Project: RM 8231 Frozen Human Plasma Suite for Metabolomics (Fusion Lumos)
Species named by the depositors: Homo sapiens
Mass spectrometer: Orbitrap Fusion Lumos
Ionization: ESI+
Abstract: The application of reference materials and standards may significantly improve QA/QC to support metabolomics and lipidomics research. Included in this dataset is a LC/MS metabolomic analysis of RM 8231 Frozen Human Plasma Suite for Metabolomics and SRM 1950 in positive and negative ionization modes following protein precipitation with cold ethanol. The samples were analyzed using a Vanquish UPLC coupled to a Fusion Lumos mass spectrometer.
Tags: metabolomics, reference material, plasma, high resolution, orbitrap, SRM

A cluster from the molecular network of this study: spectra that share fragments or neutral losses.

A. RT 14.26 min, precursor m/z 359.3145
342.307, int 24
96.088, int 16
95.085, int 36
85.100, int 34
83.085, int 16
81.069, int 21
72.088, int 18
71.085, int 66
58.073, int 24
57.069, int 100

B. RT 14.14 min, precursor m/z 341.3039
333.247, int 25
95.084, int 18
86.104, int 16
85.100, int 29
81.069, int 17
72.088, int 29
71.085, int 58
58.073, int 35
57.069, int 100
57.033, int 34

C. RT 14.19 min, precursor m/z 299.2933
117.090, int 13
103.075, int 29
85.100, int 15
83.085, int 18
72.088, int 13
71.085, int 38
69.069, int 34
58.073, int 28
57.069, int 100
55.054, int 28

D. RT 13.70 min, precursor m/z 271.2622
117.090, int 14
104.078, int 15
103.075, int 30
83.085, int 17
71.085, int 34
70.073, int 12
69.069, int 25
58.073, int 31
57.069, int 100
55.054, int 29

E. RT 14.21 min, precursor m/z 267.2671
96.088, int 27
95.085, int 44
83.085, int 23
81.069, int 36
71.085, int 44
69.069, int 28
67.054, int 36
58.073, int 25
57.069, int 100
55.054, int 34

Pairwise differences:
A vs E: delta m/z 92.047, +C3H8O3
A vs B: delta m/z 18.011, +H2O
C vs E: delta m/z 32.026, +CH4O
C vs D: delta m/z 28.031, +C2H4

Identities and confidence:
A: [M+H]+ of MG 18:0, C21H42O4; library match, given at the level the spectrum supports.
E: The ion is C18H35O+. Class: Fatty Acyls.
B: Assigned ions: 71.085 C5H11+, 57.069 C4H9+. The ion is C21H41O3+.
C: Main product ions: 103.075 C5H11O2+, 83.085 C6H11+, 71.085 C5H11+, 69.069 C5H9+, 57.069 C4H9+, 55.054 C4H7+. Likely formula C19H38O2 ([M+H]+, ion C19H39O2+).
D: Likely formula C17H34O2 ([M+H]+, ion C17H35O2+).
